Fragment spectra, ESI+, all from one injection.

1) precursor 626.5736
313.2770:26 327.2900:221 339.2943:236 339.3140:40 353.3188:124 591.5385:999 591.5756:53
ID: Ion formula C38H76NO5+; adduct and structure open. Estimated probability 1.00. RT = 8.2 min.
Peak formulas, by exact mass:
- 327.2900 = C20H39O3+
- 339.2943 = C24H37N+•
- 591.5385 = C38H71O4+ loss of H2O + NH3

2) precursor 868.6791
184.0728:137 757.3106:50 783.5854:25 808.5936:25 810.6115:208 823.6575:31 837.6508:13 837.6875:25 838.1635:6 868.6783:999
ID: Lipid: PC 42:3 (C50H94NO8P, [M+H]+). RT = 8.2 min.
Peak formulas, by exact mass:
- 184.0728 = C5H15NO4P+
- 810.6115 = C47H87O8P+•
- 823.6575 = C49H92O7P+ loss of CH3NO
- 868.6783 = C50H95NO8P+ precursor

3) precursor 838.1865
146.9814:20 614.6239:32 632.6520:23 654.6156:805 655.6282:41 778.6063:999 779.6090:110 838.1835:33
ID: No confident match or formula. RT = 8.3 min

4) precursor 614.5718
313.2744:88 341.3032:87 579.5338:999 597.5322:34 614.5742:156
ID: Best ion formula, uncertain: C37H76NO5+. RT = 8.4 min.
Peak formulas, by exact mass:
- 313.2744 = C19H37O3+
- 579.5338 = C37H71O4+ loss of H2O + NH3
- 614.5742 = C37H76NO5+ precursor

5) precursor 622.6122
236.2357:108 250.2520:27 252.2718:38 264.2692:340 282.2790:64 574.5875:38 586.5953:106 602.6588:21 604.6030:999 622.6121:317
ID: Fragments are those of a ceramide. Mass fits Cer 40:1;O2, C40H79NO3, as [M+H]+. RT = 8.4 min.
Peak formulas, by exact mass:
- 264.2692 = C18H34N+
- 282.2790 = C18H36NO+
- 586.5953 = C40H76NO+ loss of 2 H2O
- 604.6030 = C40H78NO2+ loss of H2O
- 622.6121 = C40H80NO3+ precursor

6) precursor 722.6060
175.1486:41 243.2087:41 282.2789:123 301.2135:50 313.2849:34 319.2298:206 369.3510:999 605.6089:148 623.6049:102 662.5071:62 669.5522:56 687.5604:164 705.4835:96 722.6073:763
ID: Ion formula C47H80NO4+; adduct and structure open. Estimated probability 0.99. RT = 8.5 min.
Peak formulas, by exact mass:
- 175.1486 = C13H19+
- 282.2789 = C18H36NO+
- 319.2298 = C23H29N+•
- 369.3510 = C27H45+
- 623.6049 = C43H77NO+•
- 722.6073 = C47H80NO4+ precursor

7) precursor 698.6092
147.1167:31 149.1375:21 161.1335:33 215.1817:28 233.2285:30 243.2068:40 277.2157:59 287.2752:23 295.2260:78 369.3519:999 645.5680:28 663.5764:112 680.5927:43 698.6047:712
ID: C45H80NO4+; most likely C45H76O4 as [M+NH4]+. No structure assigned. Estimated probability 0.99. RT = 8.5 min.
Peak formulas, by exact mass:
- 277.2157 = C18H29O2+
- 295.2260 = C18H31O3+
- 369.3519 = C27H45+
- 698.6047 = C45H80NO4+ precursor

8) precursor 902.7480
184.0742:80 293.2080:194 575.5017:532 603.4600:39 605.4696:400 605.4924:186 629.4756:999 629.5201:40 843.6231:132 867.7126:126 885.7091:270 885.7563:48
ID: Ion formula C55H100NO8+; adduct and structure open. Estimated probability 0.99. RT = 8.7 min.
Peak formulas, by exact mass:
- 575.5017 = C37H67O4+
- 605.4696 = C36H63NO6+•
- 629.4756 = C39H65O6+
- 867.7126 = C55H95O7+ loss of H2O + NH3

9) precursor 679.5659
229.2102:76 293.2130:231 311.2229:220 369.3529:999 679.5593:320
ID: Ion formula C45H75O4+; adduct and structure open. Estimated probability 0.98. RT = 8.8 min.
Peak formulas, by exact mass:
- 293.2130 = C18H29O3+
- 311.2229 = C18H31O4+
- 369.3529 = C27H45+
- 679.5593 = C45H75O4+ precursor

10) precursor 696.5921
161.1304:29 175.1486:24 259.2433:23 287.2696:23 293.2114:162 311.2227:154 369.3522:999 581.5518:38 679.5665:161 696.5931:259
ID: C45H78NO4+; most likely C45H74O4 as [M+NH4]+. No structure assigned. Estimated probability 0.98. RT = 8.8 min.
Peak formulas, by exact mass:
- 293.2114 = C18H29O3+
- 311.2227 = C18H31O4+
- 369.3522 = C27H45+
- 679.5665 = C45H75O4+ loss of NH3
- 696.5931 = C45H78NO4+ precursor

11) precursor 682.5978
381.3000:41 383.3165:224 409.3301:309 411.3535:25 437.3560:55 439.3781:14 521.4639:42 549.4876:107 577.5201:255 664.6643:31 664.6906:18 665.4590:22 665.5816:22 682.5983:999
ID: Lipid: TG 38:1 (C41H76O6, [M+NH4]+). Sum composition; the individual chains are not resolved. RT = 8.8 min.
Peak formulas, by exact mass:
- 381.3000 = C23H41O4+
- 383.3165 = C23H43O4+
- 409.3301 = C25H45O4+
- 439.3781 = C27H51O4+
- 549.4876 = C35H65O4+ loss of C6H15NO2
- 577.5201 = C37H69O4+ loss of C4H11NO2
- 682.5983 = C41H80NO6+ precursor

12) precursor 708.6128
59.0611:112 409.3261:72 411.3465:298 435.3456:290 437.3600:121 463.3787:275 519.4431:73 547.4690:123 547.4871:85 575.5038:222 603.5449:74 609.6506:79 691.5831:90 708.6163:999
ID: Ion formula C43H82NO6+; adduct and structure open. Estimated probability 1.00. RT = 8.9 min.
Peak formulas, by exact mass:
- 411.3465 = C25H47O4+
- 435.3456 = C27H47O4+
- 463.3787 = C29H51O4+
- 519.4431 = C33H59O4+ loss of C10H23NO2
- 575.5038 = C37H67O4+ loss of C6H15NO2
- 708.6163 = C43H82NO6+ precursor

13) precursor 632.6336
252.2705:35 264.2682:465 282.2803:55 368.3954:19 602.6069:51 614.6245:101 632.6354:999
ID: Ion formula C42H82NO2+; adduct and structure open. Estimated probability 1.00. RT = 8.9 min.
Peak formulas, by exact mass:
- 252.2705 = C17H34N+
- 264.2682 = C18H34N+
- 282.2803 = C18H36NO+
- 614.6245 = C42H80NO+ loss of H2O
- 632.6354 = C42H82NO2+ precursor

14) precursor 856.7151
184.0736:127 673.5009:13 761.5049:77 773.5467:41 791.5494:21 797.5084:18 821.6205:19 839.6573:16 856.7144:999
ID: Level 3: PC O-42:2 | C50H98NO7P | [M+H]+. Only the total of carbons and double bonds is known. RT = 9.0 min.
Peak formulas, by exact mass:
- 184.0736 = C5H15NO4P+
- 856.7144 = C50H99NO7P+ precursor

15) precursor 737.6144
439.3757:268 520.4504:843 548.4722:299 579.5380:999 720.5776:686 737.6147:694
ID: Not annotated. RT = 9.1 min

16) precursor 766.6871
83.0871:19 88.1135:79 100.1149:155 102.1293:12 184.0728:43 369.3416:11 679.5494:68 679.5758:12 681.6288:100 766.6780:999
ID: No confident match or formula. RT = 9.1 min

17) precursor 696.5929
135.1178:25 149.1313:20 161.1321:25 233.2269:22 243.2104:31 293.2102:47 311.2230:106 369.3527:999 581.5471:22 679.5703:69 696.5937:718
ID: C45H78NO4+; most likely C45H74O4 as [M+NH4]+. No structure assigned. Estimated probability 0.98. RT = 9.3 min.
Peak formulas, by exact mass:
- 293.2102 = C18H29O3+
- 311.2230 = C18H31O4+
- 369.3527 = C27H45+
- 679.5703 = C45H75O4+ loss of NH3
- 696.5937 = C45H78NO4+ precursor

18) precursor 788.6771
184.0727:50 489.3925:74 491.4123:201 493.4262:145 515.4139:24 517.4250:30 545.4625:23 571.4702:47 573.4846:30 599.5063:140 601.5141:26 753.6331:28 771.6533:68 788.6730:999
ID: [M+NH4]+ of TG 46:4, C49H86O6 (rule-based lipid annotation). RT = 9.4 min.
Peak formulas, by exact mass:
- 489.3925 = C31H53O4+
- 491.4123 = C31H55O4+
- 493.4262 = C31H57O4+
- 517.4250 = C33H57O4+
- 571.4702 = C37H63O4+
- 599.5063 = C39H67O4+ loss of C10H23NO2
- 771.6533 = C49H87O6+ loss of NH3
- 788.6730 = C49H90NO6+ precursor

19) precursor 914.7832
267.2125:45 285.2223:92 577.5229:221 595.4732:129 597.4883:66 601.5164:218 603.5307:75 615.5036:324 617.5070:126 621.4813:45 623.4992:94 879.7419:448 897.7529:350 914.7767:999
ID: Ion formula C57H104NO7+; adduct and structure open. Estimated probability 0.99. RT = 9.4 min.
Peak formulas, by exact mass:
- 267.2125 = C20H27+
- 285.2223 = C20H29O+
- 597.4883 = C39H65O4+
- 601.5164 = C39H69O4+
- 879.7419 = C57H99O6+ loss of H2O + NH3
- 897.7529 = C57H101O7+ loss of NH3
- 914.7767 = C57H104NO7+ precursor

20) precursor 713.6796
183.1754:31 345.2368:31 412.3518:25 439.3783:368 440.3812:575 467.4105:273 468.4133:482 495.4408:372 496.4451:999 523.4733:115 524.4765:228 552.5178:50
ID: Not annotated. RT = 9.4 min

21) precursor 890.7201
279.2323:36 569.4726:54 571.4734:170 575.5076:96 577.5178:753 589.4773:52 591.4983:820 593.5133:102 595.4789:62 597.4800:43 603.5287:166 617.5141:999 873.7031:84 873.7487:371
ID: Best ion formula, uncertain: C57H96NO6+. RT = 9.5 min.
Peak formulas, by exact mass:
- 569.4726 = C41H61O+
- 571.4734 = C37H63O4+
- 577.5178 = C37H69O4+
- 591.4983 = C37H67O5+
- 593.5133 = C37H69O5+
- 617.5141 = C39H69O5+
- 873.7031 = C57H93O6+ loss of NH3

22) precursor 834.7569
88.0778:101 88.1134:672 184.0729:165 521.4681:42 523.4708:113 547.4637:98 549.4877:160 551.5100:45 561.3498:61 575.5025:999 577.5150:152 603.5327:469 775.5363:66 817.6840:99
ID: Ion formula C52H100NO6+; adduct and structure open. Estimated probability 0.92. RT = 9.6 min.
Peak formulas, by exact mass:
- 184.0729 = C9H12O4+•
- 523.4708 = C33H63O4+
- 549.4877 = C35H65O4+
- 575.5025 = C37H67O4+
- 603.5327 = C39H71O4+

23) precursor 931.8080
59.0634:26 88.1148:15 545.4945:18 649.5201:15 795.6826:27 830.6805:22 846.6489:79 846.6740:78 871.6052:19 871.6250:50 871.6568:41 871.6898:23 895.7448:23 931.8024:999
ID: Not annotated. RT = 9.6 min

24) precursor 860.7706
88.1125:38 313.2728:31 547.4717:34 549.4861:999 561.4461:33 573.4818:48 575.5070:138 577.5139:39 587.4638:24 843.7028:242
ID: C54H102NO6+; most likely C54H98O6 as [M+NH4]+. No structure assigned. Class: Glycerolipids. Estimated probability 0.95. RT = 9.7 min.
Peak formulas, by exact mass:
- 549.4861 = C35H65O4+
- 575.5070 = C37H67O4+

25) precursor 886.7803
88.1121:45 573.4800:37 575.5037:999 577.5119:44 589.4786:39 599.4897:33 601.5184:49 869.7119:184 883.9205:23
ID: Level 3: TG 53:4 | C56H100O6 | [M+NH4]+. Sum composition; the individual chains are not resolved. RT = 9.7 min.
Peak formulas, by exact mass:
- 88.1121 = C5H14N+
- 575.5037 = C37H67O4+
- 601.5184 = C39H69O4+

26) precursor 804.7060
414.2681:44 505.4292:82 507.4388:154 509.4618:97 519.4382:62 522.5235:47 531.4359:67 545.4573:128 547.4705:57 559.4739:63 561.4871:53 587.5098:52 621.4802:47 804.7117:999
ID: Ion formula C50H94NO6+; adduct and structure open. Class: Glycerolipids. Estimated probability 0.98. RT = 9.8 min.
Peak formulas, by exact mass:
- 507.4388 = C32H59O4+
- 522.5235 = C34H68NO2+
- 545.4573 = C35H61O4+
- 547.4705 = C35H63O4+
- 559.4739 = C36H63O4+
- 561.4871 = C36H65O4+
- 804.7117 = C50H94NO6+ precursor

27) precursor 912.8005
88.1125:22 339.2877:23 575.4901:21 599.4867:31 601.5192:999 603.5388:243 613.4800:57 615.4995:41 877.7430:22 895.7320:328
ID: C58H106NO6+; most likely C58H102O6 as [M+NH4]+. No structure assigned. Estimated probability 0.98. RT = 9.8 min.
Peak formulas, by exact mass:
- 601.5192 = C39H69O4+
- 603.5388 = C39H71O4+
- 613.4800 = C39H65O5+
- 615.4995 = C39H67O5+

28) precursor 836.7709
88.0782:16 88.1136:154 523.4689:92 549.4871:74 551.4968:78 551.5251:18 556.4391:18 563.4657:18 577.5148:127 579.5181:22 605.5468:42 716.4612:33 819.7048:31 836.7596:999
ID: Precursor ion composition C52H102NO6+; no structure assigned. RT = 9.8 min.
Peak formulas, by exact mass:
- 549.4871 = C35H65O4+

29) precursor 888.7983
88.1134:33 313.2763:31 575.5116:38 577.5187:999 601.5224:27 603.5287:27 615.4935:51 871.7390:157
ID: C56H106NO6+; most likely C56H102O6 as [M+NH4]+. No structure assigned. Estimated probability 0.91. RT = 10.0 min.
Peak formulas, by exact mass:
- 577.5187 = C37H69O4+

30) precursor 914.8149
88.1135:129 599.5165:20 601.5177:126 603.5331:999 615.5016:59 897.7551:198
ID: C58H108NO6+; most likely C58H104O6 as [M+NH4]+. No structure assigned. Estimated probability 0.99. RT = 10.0 min.
Peak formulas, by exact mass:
- 601.5177 = C39H69O4+
- 603.5331 = C39H71O4+
- 615.5016 = C39H67O5+

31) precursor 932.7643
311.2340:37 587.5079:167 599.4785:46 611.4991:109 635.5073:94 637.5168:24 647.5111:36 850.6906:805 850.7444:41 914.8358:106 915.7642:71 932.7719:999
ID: Ion formula C60H102NO6+; adduct and structure open. Class: Glycerolipids. Estimated probability 0.93. RT = 10.0 min.
Peak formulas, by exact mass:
- 635.5073 = C42H67O4+
- 850.6906 = C54H92NO6+ loss of C6H10
- 850.7444 = C59H96NO2+ loss of CH6O4
- 932.7719 = C60H102NO6+ precursor

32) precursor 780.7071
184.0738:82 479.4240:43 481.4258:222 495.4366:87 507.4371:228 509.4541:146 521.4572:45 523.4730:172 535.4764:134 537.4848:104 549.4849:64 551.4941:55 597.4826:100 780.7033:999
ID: Formula only (level 4): ion C48H94NO6+; adduct uncertain. RT = 10.0 min.
Peak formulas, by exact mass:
- 184.0738 = C9H12O4+•
- 481.4258 = C30H57O4+
- 521.4572 = C33H61O4+
- 523.4730 = C33H63O4+
- 780.7033 = C48H94NO6+ precursor

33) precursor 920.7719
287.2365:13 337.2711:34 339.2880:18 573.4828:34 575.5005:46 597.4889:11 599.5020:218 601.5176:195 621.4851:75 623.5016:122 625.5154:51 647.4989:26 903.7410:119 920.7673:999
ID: [M+NH4]+ of TG 56:8, C59H98O6 (rule-based lipid annotation). Only the total of carbons and double bonds is known. RT = 10.0 min.
Peak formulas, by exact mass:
- 287.2365 = C20H31O+
- 339.2880 = C21H39O3+
- 597.4889 = C39H65O4+
- 599.5020 = C39H67O4+
- 601.5176 = C39H69O4+
- 621.4851 = C41H65O4+
- 623.5016 = C41H67O4+
- 903.7410 = C59H99O6+ loss of NH3
- 920.7673 = C59H102NO6+ precursor

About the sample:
Sample metadata: run type: pooled QC; method: positive mode
Title: Metabolomics Workbench ST000671 - GNPS - LCR/HCR rat mitochondrial study
Accession: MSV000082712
